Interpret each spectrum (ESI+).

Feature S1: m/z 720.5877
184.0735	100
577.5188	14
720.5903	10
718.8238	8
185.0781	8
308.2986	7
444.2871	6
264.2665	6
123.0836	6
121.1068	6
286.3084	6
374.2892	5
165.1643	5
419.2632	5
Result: Level 3: PC O-32:0 | C40H82NO7P | [M+H]+. Sum composition; the individual chains are not resolved. Retention 11.7 min.
Fragment ions: 165.1643: C12H21+; 264.2665: C18H34N+; 286.3084: C18H40NO+; 577.5188: C37H69O4+ (loss of C3H14NO3P); 720.5903: C40H83NO7P+ (precursor)

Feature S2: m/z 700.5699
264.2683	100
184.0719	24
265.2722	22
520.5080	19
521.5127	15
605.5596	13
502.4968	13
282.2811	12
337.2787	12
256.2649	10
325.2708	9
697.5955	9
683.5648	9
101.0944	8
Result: hexosylceramide; HexCer 18:1;O2/16:0; C40H77NO8; [M+H]+. Retention 11.2 min.
Fragment ions: 256.2649: C16H34NO+; 264.2683: C18H34N+; 502.4968: C34H64NO+ (loss of C6H14O7); 520.5080: C34H66NO2+ (loss of C6H12O6)

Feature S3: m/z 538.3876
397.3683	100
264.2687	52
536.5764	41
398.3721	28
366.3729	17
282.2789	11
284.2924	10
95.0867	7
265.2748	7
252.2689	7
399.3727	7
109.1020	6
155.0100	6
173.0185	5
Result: Level 3: LPE 22:0 | C27H56NO7P | [M+H]+. Retention 8.9 min.
Fragment ions: 109.1020: C8H13+; 155.0100: C3H8O5P+; 252.2689: C17H34N+; 264.2687: C18H34N+; 282.2789: C18H36NO+; 366.3729: C24H48NO+ (loss of C3H9O6P); 397.3683: C25H49O3+ (loss of C2H8NO4P)

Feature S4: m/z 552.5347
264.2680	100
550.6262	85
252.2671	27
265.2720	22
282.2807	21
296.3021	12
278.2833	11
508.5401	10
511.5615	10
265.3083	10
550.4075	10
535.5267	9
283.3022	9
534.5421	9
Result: Lipid: Cer 18:1;O2/17:0 (C35H69NO3, [M+H]+). Double-bond positions are not determined. Retention 10.4 min.
Fragment ions: 252.2671: C17H34N+; 264.2680: C18H34N+; 278.2833: C19H36N+; 282.2807: C18H36NO+

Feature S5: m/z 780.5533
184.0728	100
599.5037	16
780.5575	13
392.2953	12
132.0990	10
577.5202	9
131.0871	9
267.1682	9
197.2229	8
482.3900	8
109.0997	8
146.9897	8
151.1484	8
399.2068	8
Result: phosphatidylcholine; PC 36:5; C44H78NO8P; [M+H]+. Sum composition; the individual chains are not resolved. Retention 12.1 min.
Fragment ions: 151.1484: C11H19+; 392.2953: C27H38NO+; 399.2068: C24H32O3P+; 577.5202: C37H69O4+; 599.5037: C39H67O4+ (loss of C5H12NO4P); 780.5575: C44H79NO8P+ (precursor)

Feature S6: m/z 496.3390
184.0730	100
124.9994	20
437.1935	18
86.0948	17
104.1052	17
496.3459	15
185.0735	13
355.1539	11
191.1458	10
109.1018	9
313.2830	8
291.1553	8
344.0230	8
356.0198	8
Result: Composition C24H51NO7P+; not identified further. Estimated probability 1.00. Retention 6.5 min.
Fragment ions: 109.1018: C8H13+; 124.9994: C2H6O4P+

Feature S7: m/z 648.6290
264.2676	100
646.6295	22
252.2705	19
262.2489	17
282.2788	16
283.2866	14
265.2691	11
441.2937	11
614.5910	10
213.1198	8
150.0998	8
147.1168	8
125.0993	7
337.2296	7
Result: ceramide; Cer 18:1;O2/24:1; C42H81NO3; [M+H]+. Retention 11.1 min.
Fragment ions: 147.1168: C11H15+; 264.2676: C18H34N+; 282.2788: C18H36NO+

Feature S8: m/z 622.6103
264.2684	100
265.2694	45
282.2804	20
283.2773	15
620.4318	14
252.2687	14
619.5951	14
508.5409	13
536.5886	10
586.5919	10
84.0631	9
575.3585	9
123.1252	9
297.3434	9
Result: [M+H]+ of Cer 18:1;O2/22:0, C40H79NO3 (rule-based lipid annotation). Retention 12.9 min.
Fragment ions: 252.2687: C17H34N+; 264.2684: C18H34N+; 282.2804: C18H36NO+; 586.5919: C40H76NO+ (loss of 2 H2O)

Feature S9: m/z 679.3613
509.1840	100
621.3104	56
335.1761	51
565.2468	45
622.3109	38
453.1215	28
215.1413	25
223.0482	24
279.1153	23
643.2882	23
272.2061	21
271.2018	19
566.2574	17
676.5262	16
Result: Not annotated. Retention 9.8 min.

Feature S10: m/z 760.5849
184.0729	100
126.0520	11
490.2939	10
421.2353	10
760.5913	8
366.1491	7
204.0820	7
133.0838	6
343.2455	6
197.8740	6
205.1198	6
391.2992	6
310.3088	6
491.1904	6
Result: [M+H]+ of PC 34:1, C42H82NO8P (rule-based lipid annotation). Retention 7.1 min.
Fragment ions: 310.3088: C20H40NO+; 343.2455: C19H35O5+; 421.2353: C20H38O7P+; 490.2939: C24H45NO7P+; 760.5913: C42H83NO8P+ (precursor)

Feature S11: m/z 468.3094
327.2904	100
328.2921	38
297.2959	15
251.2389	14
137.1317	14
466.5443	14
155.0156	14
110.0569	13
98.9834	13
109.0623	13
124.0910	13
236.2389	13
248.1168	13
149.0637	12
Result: Level 3: LPE 17:0 | C22H46NO7P | [M+H]+. Retention 7.1 min.
Fragment ions: 98.9834: H4O4P+; 137.1317: C10H17+; 327.2904: C20H39O3+ (loss of C2H8NO4P)

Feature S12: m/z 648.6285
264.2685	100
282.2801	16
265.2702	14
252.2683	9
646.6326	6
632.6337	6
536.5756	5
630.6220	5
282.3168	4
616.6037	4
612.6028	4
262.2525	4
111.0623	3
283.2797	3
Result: ceramide; Cer 18:1;O2/24:1; C42H81NO3; [M+H]+. Retention 12.5 min.
Fragment ions: 252.2683: C17H34N+; 264.2685: C18H34N+; 282.2801: C18H36NO+; 282.3168: C19H40N+; 536.5756: C36H74NO+ (loss of C6H8O2)

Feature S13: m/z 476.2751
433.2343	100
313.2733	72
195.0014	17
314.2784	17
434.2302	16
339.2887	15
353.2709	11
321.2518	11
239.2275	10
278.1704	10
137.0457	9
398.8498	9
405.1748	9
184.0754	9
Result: Composition C21H44NNaO7P+; not identified further. Estimated probability 0.99. Retention 6.8 min.
Fragment ions: 195.0014: C3H9NaO6P+; 313.2733: C19H37O3+ (loss of C2H7NNaO4P); 339.2887: C19H40NaO3+ (loss of C2H4NO4P); 433.2343: C19H39NaO7P+ (loss of C2H5N); 434.2302: C18H38NNaO7P+ (loss of C3H6)

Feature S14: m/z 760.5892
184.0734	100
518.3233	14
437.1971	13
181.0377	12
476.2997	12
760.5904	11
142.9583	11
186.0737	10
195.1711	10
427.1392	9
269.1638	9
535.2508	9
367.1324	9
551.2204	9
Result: Lipid: PC 34:1 (C42H82NO8P, [M+H]+). Retention 6.7 min.
Fragment ions: 181.0377: C8H7NO4+•; 518.3233: C26H49NO7P+; 760.5904: C42H83NO8P+ (precursor)

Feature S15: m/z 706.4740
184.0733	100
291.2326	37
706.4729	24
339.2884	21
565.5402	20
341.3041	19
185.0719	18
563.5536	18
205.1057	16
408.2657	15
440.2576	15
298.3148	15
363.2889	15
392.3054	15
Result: No annotation. Retention 8.0 min.

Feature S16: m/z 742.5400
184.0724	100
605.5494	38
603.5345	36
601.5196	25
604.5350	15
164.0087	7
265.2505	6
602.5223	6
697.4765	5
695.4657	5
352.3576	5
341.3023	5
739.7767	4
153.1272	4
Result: Composition C41H77NO8P+; not identified further. Estimated probability 1.00. Retention 10.1 min.
Fragment ions: 153.1272: C10H17O+; 352.3576: C23H46NO+; 601.5196: C39H69O4+ (loss of C2H8NO4P); 603.5345: C39H71O4+ (loss of C2H6NO4P); 605.5494: C39H73O4+ (loss of C2H4NO4P); 697.4765: C39H70O8P+ (loss of C2H7N)

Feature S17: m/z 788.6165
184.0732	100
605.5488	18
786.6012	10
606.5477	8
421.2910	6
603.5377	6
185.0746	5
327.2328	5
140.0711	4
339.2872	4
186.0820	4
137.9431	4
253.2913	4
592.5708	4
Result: phosphatidylcholine; PC 36:1; C44H86NO8P; [M+H]+. Only the total of carbons and double bonds is known. Retention 13.4 min.
Fragment ions: 140.0711: C7H10NO2+; 327.2328: C22H31O2+; 339.2872: C21H39O3+; 605.5488: C39H73O4+ (loss of C5H14NO4P); 606.5477: C38H72NO4+ (loss of C6H15O4P)

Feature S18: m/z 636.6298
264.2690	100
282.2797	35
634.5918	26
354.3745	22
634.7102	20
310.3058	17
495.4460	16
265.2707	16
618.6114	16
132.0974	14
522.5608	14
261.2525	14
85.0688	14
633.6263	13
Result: Head-group and chain ions give ceramide: Cer 18:1;O2/23:0, C41H81NO3, [M+H]+. Retention 11.1 min.
Fragment ions: 264.2690: C18H34N+; 282.2797: C18H36NO+; 354.3745: C23H48NO+; 522.5608: C35H72NO+ (loss of C6H10O2)

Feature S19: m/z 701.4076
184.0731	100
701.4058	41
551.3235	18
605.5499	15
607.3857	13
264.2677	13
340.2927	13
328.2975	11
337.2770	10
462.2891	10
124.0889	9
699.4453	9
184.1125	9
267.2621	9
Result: Level 4: C42H49FN8O | [M+H]+. Retention 10.9 min.
Fragment ions: 124.0889: C3H11FN3O+; 264.2677: C18H34N+; 328.2975: C23H38N+; 337.2770: C19H34FN4+; 551.3235: C32H39N8O+ (loss of C10H11F); 607.3857: C36H47N8O+ (loss of C6H3F); 701.4058: C42H50FN8O+ (precursor)

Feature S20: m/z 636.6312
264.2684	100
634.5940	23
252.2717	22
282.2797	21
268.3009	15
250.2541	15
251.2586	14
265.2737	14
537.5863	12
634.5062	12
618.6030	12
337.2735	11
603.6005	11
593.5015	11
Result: Cer 18:1;O2/23:0, C41H81NO3, [M+H]+; ceramide by its class-specific fragments. Retention 12.3 min.
Fragment ions: 250.2541: C17H32N+; 264.2684: C18H34N+; 268.3009: C18H38N+; 282.2797: C18H36NO+; 337.2735: C21H37O3+

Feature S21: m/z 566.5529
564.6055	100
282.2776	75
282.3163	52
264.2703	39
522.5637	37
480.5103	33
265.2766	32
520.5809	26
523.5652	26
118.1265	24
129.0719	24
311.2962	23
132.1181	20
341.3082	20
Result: Lipid: Cer 18:1;O2/18:0 (C36H71NO3, [M+H]+). Retention 12.5 min.
Fragment ions: 282.2776: C18H36NO+; 282.3163: C19H40N+; 311.2962: C20H39O2+; 480.5103: C32H66NO+ (loss of C4H6O2); 522.5637: C35H72NO+ (loss of CO2)

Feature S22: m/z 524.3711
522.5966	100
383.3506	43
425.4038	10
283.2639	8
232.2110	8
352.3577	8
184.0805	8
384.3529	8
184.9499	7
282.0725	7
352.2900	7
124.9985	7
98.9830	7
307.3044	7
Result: lysophosphatidylethanolamine; LPE 21:0; C26H54NO7P; [M+H]+. Retention 8.5 min.
Fragment ions: 98.9830: H4O4P+; 283.2639: C18H35O2+; 352.3577: C23H46NO+ (loss of C3H9O6P); 383.3506: C24H47O3+ (loss of C2H8NO4P)

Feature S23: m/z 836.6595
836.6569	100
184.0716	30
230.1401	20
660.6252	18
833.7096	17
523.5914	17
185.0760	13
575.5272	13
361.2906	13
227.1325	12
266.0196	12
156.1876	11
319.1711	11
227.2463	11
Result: No annotation. Retention 12.0 min.

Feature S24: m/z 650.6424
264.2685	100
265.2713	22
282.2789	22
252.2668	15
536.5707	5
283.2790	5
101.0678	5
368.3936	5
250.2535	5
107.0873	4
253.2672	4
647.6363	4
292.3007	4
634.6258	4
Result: Head-group and chain ions give ceramide: Cer 18:1;O2/24:0, C42H83NO3, [M+H]+. Double-bond positions are not determined. Retention 12.4 min.
Fragment ions: 250.2535: C17H32N+; 252.2668: C17H34N+; 264.2685: C18H34N+; 282.2789: C18H36NO+

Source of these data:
Organism listed for the study: Pseudomonas aeruginosa group
Acquired on: maXis
Study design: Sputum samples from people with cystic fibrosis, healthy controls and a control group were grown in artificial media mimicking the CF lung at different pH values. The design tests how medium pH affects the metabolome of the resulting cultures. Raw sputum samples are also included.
Run details: setting: pH 8; material: sputum culture in artificial CF medium; health: cystic fibrosis
Dataset: WinCF pH Experiments
Keywords: cystic fibrosis
